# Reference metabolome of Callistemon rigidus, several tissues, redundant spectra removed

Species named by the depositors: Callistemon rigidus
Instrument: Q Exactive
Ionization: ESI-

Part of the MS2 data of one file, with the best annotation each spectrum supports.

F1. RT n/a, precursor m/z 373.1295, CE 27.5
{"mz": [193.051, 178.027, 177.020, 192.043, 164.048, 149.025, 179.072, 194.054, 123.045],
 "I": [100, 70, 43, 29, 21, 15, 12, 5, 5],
 "annotation": ["C10H9O4-", "C9H6O4-•", "C9H5O4-", "C10H8O4-•", "C9H8O3-•", "C8H5O3-", "C10H11O3-", "", "C7H7O2-"]}
-> Ion C20H21O7-, likely [M-H]- of C20H22O7; structure open. Estimated probability 0.99.

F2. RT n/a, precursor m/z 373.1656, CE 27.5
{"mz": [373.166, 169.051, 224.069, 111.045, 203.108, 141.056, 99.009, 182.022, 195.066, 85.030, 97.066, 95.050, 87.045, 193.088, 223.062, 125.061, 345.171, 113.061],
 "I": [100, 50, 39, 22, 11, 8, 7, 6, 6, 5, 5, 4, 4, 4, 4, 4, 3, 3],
 "annotation": ["precursor", "C8H9O4-", "C11H12O5-•", "C6H7O2-", "C13H15O2-", "C7H9O3-", "C4H3O3-", "C8H6O5-•", "C10H11O4-", "C4H5O2-", "C6H9O-", "C6H7O-", "C4H7O2-", "C11H13O3-", "C11H11O5-", "C7H9O2-", "C20H25O5- (loss of CO)", "C6H9O2-"]}
-> The ion is C21H25O6-. Estimated probability 0.99.

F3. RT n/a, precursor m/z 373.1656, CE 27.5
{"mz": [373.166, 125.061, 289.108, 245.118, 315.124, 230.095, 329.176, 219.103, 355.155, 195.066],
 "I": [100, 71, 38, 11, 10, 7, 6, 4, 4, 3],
 "annotation": ["precursor", "C7H9O2-", "C16H17O5- (loss of C5H8O)", "C15H17O3-", "C18H19O5- (loss of C3H6O)", "C14H14O3-•", "C20H25O4- (loss of CO2)", "C13H15O3-", "C21H23O5- (loss of H2O)", "C10H11O4-"]}
-> Ion C21H25O6-, likely [M-H]- of C21H26O6; structure open. Estimated probability 0.99.
Possible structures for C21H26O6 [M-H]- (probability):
  Mammea B/BC cyclo E, CCCC(=O)c1c2c(c(O)c3c(CCC)cc(=O)oc13)CC(O)C(C)(C)O2: 6%
  CCCc1cc(=O)oc2c(C(=O)C(C)C)c(O)c3c(c12)OC(C(C)(C)O)C3: 4%
  none of these: 90%

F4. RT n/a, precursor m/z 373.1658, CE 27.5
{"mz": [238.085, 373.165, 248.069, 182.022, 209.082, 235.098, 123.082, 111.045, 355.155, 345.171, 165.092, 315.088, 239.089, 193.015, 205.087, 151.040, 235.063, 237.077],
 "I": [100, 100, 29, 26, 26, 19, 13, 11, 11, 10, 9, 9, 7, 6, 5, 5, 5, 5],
 "annotation": ["C12H14O5-•", "precursor", "C13H12O5-•", "C8H6O5-•", "C11H13O4-", "C13H15O4-", "C8H11O-", "C6H7O2-", "C21H23O5- (loss of H2O)", "C20H25O5- (loss of CO)", "C10H13O2-", "C17H15O6- (loss of C4H10)", "", "C9H5O5-", "C12H13O3-", "C8H7O3-", "", "C12H13O5-"]}
-> Ion C21H25O6-, likely [M-H]- of C21H26O6; structure open. Estimated probability 0.97.

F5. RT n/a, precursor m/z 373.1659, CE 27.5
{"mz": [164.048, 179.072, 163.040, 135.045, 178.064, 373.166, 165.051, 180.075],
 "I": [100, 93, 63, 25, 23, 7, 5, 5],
 "annotation": ["C9H8O3-•", "C10H11O3-", "C9H7O3-", "C8H7O2-", "C10H10O3-•", "precursor", "", ""]}
-> Ion C21H25O6-, likely [M-H]- of C21H26O6; structure open. Estimated probability 0.92.

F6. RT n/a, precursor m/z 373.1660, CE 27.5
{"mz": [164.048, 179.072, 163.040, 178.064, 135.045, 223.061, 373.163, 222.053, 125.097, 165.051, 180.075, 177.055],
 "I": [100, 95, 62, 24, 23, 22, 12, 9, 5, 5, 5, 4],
 "annotation": ["C9H8O3-•", "C10H11O3-", "C9H7O3-", "C10H10O3-•", "C8H7O2-", "C11H11O5-", "precursor", "", "C8H13O-", "", "", "C10H9O3-"]}
-> Ion C21H25O6-, likely [M-H]- of C21H26O6; structure open. Estimated probability 0.90.

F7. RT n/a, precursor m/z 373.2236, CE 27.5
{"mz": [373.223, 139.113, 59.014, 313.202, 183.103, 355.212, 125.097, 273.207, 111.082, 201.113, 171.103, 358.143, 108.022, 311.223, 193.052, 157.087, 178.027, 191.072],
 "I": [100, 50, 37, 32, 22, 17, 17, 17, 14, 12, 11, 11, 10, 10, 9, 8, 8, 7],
 "annotation": ["precursor", "C9H15O-", "C2H3O2-", "C17H29O5- (loss of C2H4O2)", "C10H15O3-", "C19H31O6- (loss of H2O)", "C8H13O-", "C15H29O4-", "C7H11O-", "C10H17O4-", "C9H15O3-", "", "C6H4O2-•", "C18H31O4- (loss of CH2O3)", "C10H9O4-", "C8H13O3-", "C9H6O4-•", "C11H11O3-"]}
-> The ion is C19H33O7-. Estimated probability 0.97.

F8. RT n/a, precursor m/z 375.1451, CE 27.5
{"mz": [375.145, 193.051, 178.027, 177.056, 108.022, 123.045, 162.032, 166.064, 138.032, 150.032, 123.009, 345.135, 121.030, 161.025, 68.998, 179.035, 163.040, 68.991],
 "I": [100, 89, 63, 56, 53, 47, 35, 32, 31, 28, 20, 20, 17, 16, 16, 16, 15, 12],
 "annotation": ["precursor", "C10H9O4-", "C9H6O4-•", "C10H9O3-", "C6H4O2-•", "C7H7O2-", "C9H6O3-•", "C9H10O3-•", "C7H6O3-•", "C8H6O3-•", "", "C19H21O6- (loss of CH2O)", "C7H5O2-", "C9H5O3-", "C3HO2-", "C9H7O4-", "C9H7O3-", ""]}
-> Ion C20H23O7-, likely [M-H]- of C20H24O7; structure open. Estimated probability 1.00.
Possible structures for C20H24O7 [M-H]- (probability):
  COc1cc(C(=O)C(CO)Oc2ccc(CCCO)cc2OC)ccc1O (in silico): 12%
  none of these: 88%

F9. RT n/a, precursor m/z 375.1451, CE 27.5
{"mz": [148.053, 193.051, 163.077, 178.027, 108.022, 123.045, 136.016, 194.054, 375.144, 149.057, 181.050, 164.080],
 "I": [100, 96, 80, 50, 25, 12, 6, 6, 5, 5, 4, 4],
 "annotation": ["C9H8O2-•", "C10H9O4-", "C10H11O2-", "C9H6O4-•", "C6H4O2-•", "C7H7O2-", "", "", "precursor", "", "C9H9O4-", ""]}
-> Ion C20H23O7-, likely [M-H]- of C20H24O7; structure open. Estimated probability 0.97.

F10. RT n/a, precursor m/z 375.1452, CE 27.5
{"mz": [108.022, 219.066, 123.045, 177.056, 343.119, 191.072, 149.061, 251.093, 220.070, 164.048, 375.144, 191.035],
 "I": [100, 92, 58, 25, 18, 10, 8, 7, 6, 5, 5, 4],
 "annotation": ["C6H4O2-•", "C12H11O4-", "C7H7O2-", "C10H9O3-", "C19H19O6- (loss of CH4O)", "C11H11O3-", "C9H9O2-", "C13H15O5-", "", "", "precursor", "C10H7O4-"]}
-> Ion C20H23O7-, likely [M-H]- of C20H24O7; structure open. Estimated probability 0.77.

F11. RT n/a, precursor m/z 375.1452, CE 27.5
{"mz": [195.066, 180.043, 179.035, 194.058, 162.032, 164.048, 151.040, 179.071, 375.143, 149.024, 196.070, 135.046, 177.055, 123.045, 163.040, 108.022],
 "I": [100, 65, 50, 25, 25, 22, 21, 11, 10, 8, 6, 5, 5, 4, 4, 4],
 "annotation": ["C10H11O4-", "C9H8O4-•", "C9H7O4-", "C10H10O4-•", "C9H6O3-•", "C9H8O3-•", "C8H7O3-", "C10H11O3-", "precursor", "C8H5O3-", "", "C8H7O2-", "C10H9O3-", "C7H7O2-", "C9H7O3-", ""]}
-> Ion C20H23O7-, likely [M-H]- of C20H24O7; structure open. Estimated probability 0.99.
Possible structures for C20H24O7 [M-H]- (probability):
  COc1cc(C(O)C(C)Oc2c(O)cc(C=CCO)cc2OC)ccc1O (in silico): 13%
  COc1cc(C(O)C(CO)Oc2ccc(CC=CO)cc2OC)ccc1O: 5%
  none of these: 82%

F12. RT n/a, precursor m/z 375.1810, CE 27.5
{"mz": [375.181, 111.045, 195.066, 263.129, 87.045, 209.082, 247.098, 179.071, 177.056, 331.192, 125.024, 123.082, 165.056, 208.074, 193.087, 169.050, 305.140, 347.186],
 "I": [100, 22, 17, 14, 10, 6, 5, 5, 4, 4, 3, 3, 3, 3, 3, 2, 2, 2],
 "annotation": ["precursor", "C6H7O2-", "C10H11O4-", "C15H19O4-", "C4H7O2-", "C11H13O4-", "C14H15O4-", "C10H11O3-", "C10H9O3-", "C20H27O4- (loss of CO2)", "C6H5O3-", "C8H11O-", "C9H9O3-", "C11H12O4-•", "C11H13O3-", "C8H9O4-", "C17H21O5- (loss of C4H6O)", "C20H27O5- (loss of CO)"]}
-> The ion is C21H27O6-. Estimated probability 0.90.

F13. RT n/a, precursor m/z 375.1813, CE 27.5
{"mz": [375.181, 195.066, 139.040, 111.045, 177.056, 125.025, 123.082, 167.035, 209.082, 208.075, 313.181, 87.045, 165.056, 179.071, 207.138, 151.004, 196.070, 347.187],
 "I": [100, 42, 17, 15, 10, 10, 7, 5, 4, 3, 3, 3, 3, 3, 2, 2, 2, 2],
 "annotation": ["precursor", "C10H11O4-", "C7H7O3-", "C6H7O2-", "C10H9O3-", "C6H5O3-", "C8H11O-", "C8H7O4-", "C11H13O4-", "", "C20H25O3- (loss of CH2O3)", "C4H7O2-", "C9H9O3-", "C10H11O3-", "C13H19O2-", "", "", "C20H27O5- (loss of CO)"]}
-> The ion is C21H27O6-. Estimated probability 0.99.

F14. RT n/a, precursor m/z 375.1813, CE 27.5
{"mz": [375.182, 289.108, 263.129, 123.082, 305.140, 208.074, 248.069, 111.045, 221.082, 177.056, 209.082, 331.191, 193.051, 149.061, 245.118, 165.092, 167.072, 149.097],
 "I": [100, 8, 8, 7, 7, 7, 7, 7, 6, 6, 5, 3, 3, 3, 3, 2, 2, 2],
 "annotation": ["precursor", "C16H17O5- (loss of C5H10O)", "C15H19O4-", "C8H11O-", "C17H21O5- (loss of C4H6O)", "C11H12O4-•", "C13H12O5-•", "C6H7O2-", "C12H13O4-", "C10H9O3-", "C11H13O4-", "C20H27O4- (loss of CO2)", "C10H9O4-", "C9H9O2-", "C15H17O3-", "C10H13O2-", "C9H11O3-", "C10H13O-"]}
-> The ion is C21H27O6-. Estimated probability 1.00.

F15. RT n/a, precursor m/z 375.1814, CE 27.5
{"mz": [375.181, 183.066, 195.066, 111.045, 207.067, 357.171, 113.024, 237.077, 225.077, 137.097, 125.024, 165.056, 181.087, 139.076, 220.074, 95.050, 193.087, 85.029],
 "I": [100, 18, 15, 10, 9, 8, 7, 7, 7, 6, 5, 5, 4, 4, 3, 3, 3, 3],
 "annotation": ["precursor", "C9H11O4-", "C10H11O4-", "C6H7O2-", "C11H11O4-", "C21H25O5- (loss of H2O)", "C5H5O3-", "C12H13O5-", "C11H13O5-", "C9H13O-", "C6H5O3-", "C9H9O3-", "C10H13O3-", "C8H11O2-", "C12H12O4-•", "C6H7O-", "C11H13O3-", "C4H5O2-"]}
-> The ion is C21H27O6-. Estimated probability 1.00.

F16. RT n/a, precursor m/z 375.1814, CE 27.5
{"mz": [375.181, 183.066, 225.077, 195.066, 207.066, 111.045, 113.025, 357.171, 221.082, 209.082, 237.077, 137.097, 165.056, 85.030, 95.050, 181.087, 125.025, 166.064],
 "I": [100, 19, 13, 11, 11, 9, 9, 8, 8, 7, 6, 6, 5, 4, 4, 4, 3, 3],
 "annotation": ["precursor", "C9H11O4-", "C11H13O5-", "C10H11O4-", "C11H11O4-", "C6H7O2-", "C5H5O3-", "C21H25O5- (loss of H2O)", "C12H13O4-", "C11H13O4-", "C12H13O5-", "C9H13O-", "C9H9O3-", "C4H5O2-", "C6H7O-", "C10H13O3-", "C6H5O3-", "C9H10O3-•"]}
-> The ion is C21H27O6-. Estimated probability 1.00.

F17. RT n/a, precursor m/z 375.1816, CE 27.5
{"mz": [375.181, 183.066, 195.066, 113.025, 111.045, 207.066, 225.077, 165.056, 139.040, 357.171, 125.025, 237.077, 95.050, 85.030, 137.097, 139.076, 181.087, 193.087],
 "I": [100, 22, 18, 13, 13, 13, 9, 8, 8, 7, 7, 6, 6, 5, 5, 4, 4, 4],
 "annotation": ["precursor", "C9H11O4-", "C10H11O4-", "C5H5O3-", "C6H7O2-", "C11H11O4-", "C11H13O5-", "C9H9O3-", "C7H7O3-", "C21H25O5- (loss of H2O)", "C6H5O3-", "C12H13O5-", "C6H7O-", "C4H5O2-", "C9H13O-", "C8H11O2-", "C10H13O3-", "C11H13O3-"]}
-> The ion is C21H27O6-. Estimated probability 1.00.

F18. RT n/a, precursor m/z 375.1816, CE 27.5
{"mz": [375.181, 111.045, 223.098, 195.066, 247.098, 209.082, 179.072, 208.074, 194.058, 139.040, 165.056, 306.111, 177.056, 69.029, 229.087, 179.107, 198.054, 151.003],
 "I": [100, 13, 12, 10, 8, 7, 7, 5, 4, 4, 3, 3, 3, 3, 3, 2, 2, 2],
 "annotation": ["precursor", "C6H7O2-", "C12H15O4-", "C10H11O4-", "C14H15O4-", "C11H13O4-", "C10H11O3-", "C11H12O4-•", "C10H10O4-•", "C7H7O3-", "C9H9O3-", "C16H18O6-•", "C10H9O3-", "", "C14H13O3-", "C11H15O2-", "C9H10O5-•", ""]}
-> The ion is C21H27O6-. Estimated probability 1.00.

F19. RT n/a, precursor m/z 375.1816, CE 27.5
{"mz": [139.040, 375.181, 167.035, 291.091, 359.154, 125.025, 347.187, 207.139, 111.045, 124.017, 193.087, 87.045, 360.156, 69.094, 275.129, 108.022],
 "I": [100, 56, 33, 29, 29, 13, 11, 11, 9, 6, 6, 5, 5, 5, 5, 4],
 "annotation": ["C7H7O3-", "precursor", "C8H7O4-", "", "", "C6H5O3-", "C20H27O5- (loss of CO)", "C13H19O2-", "C6H7O2-", "", "C11H13O3-", "C4H7O2-", "", "", "C16H19O4-", ""]}
-> The ion is C21H27O6-. Estimated probability 0.98.

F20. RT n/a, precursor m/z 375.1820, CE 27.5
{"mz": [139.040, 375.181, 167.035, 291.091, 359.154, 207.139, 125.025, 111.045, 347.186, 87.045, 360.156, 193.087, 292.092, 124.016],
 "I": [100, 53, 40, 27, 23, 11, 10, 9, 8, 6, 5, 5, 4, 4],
 "annotation": ["C7H7O3-", "precursor", "C8H7O4-", "", "", "C13H19O2-", "C6H5O3-", "C6H7O2-", "C20H27O5- (loss of CO)", "C4H7O2-", "", "C11H13O3-", "", ""]}
-> The ion is C21H27O6-. Estimated probability 0.98.

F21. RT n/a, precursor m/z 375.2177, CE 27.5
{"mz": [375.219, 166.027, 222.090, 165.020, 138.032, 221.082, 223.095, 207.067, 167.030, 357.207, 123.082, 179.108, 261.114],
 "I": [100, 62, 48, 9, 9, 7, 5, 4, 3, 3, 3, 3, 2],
 "annotation": ["precursor", "C8H6O4-•", "C12H14O4-•", "C8H5O4-", "C7H6O3-•", "C12H13O4-", "", "C11H11O4-", "", "C22H29O4- (loss of H2O)", "C8H11O-", "C11H15O2-", "C15H17O4-"]}
-> Ion C22H31O5-, likely [M-H]- of C22H32O5; structure open. Estimated probability 0.99.

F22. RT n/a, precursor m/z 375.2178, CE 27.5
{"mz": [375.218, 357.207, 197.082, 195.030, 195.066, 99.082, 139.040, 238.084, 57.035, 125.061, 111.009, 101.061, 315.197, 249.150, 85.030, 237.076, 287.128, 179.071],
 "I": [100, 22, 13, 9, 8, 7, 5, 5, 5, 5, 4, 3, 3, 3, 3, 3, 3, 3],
 "annotation": ["precursor", "C22H29O4- (loss of H2O)", "C10H13O4-", "C9H7O5-", "C10H11O4-", "C6H11O-", "C7H7O3-", "C12H14O5-•", "C3H5O-", "C7H9O2-", "C5H3O3-", "C5H9O2-", "C20H27O3- (loss of C2H4O2)", "C15H21O3-", "C4H5O2-", "C12H13O5-", "C17H19O4- (loss of C5H12O)", "C10H11O3-"]}
-> The ion is C22H31O5-. Estimated probability 1.00.

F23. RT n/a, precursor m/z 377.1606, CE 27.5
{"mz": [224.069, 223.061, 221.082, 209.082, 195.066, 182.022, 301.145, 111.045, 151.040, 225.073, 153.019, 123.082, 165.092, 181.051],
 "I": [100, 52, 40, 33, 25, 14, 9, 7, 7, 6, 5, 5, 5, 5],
 "annotation": ["C11H12O5-•", "C11H11O5-", "C12H13O4-", "C11H13O4-", "C10H11O4-", "C8H6O5-•", "C18H21O4- (loss of C2H4O3)", "C6H7O2-", "C8H7O3-", "", "C7H5O4-", "C8H11O-", "C10H13O2-", "C9H9O4-"]}
-> Ion C20H25O7-, likely [M-H]- of C20H26O7; structure open. Estimated probability 0.99.

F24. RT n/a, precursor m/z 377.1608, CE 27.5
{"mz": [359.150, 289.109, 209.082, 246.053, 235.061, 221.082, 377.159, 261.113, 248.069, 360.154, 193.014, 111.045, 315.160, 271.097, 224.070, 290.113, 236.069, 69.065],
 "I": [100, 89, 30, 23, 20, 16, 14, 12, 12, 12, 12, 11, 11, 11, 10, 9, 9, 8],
 "annotation": ["C20H23O6- (loss of H2O)", "C16H17O5- (loss of C4H8O2)", "C11H13O4-", "C13H10O5-•", "C12H11O5-", "C12H13O4-", "precursor", "C15H17O4-", "C13H12O5-•", "", "C9H5O5-", "C6H7O2-", "C19H23O4- (loss of CH2O3)", "C16H15O4-", "C11H12O5-•", "", "", ""]}
-> Ion C20H25O7-, likely [M-H]- of C20H26O7; structure open. Estimated probability 0.99.

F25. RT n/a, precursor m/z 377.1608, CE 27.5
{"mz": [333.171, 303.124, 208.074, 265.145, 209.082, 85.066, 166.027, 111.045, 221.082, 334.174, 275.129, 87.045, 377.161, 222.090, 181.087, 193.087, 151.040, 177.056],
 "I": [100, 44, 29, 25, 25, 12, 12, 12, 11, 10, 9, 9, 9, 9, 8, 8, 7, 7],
 "annotation": ["C19H25O5- (loss of CO2)", "C17H19O5- (loss of C3H6O2)", "C11H12O4-•", "C15H21O4-", "C11H13O4-", "C5H9O-", "C8H6O4-•", "C6H7O2-", "C12H13O4-", "", "C16H19O4-", "C4H7O2-", "precursor", "", "C10H13O3-", "C11H13O3-", "C8H7O3-", "C10H9O3-"]}
-> The ion is C20H25O7-. Estimated probability 0.99.

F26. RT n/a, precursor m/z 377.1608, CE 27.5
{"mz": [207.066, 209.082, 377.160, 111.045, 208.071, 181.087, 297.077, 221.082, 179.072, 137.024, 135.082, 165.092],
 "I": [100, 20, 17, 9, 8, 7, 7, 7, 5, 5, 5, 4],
 "annotation": ["C11H11O4-", "C11H13O4-", "precursor", "C6H7O2-", "", "C10H13O3-", "C17H13O5- (loss of C3H12O2)", "C12H13O4-", "C10H11O3-", "C7H5O3-", "C9H11O-", "C10H13O2-"]}
-> Ion C20H25O7-, likely [M-H]- of C20H26O7; structure open. Estimated probability 0.96.

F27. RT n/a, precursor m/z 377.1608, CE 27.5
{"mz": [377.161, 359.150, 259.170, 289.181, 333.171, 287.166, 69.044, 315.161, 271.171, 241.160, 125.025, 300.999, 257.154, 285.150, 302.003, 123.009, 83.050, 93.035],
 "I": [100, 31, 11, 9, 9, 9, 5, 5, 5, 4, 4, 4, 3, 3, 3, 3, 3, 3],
 "annotation": ["precursor", "C20H23O6- (loss of H2O)", "C17H23O2-", "C18H25O3- (loss of C2O4)", "C19H25O5- (loss of CO2)", "C18H23O3- (loss of C2H2O4)", "", "C19H23O4- (loss of CH2O3)", "C18H23O2-", "C17H21O-", "C6H5O3-", "", "C17H21O2-", "C18H21O3- (loss of C2H4O4)", "", "", "C5H7O-", "C6H5O-"]}
-> Ion C20H25O7-, likely [M-H]- of C20H26O7; structure open. Estimated probability 0.99.

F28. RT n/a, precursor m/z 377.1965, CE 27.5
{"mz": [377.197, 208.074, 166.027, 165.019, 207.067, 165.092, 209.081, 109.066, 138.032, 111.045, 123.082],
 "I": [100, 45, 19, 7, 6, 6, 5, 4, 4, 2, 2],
 "annotation": ["precursor", "C11H12O4-•", "C8H6O4-•", "C8H5O4-", "C11H11O4-", "C10H13O2-", "", "C7H9O-", "", "C6H7O2-", "C8H11O-"]}
-> The ion is C21H29O6-. Estimated probability 1.00.

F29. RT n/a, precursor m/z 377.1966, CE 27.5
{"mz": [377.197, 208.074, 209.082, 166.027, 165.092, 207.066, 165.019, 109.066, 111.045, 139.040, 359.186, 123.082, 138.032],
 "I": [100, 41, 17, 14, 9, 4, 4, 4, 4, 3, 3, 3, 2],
 "annotation": ["precursor", "C11H12O4-•", "C11H13O4-", "C8H6O4-•", "C10H13O2-", "C11H11O4-", "C8H5O4-", "C7H9O-", "C6H7O2-", "C7H7O3-", "C21H27O5- (loss of H2O)", "C8H11O-", ""]}
-> The ion is C21H29O6-. Estimated probability 1.00.
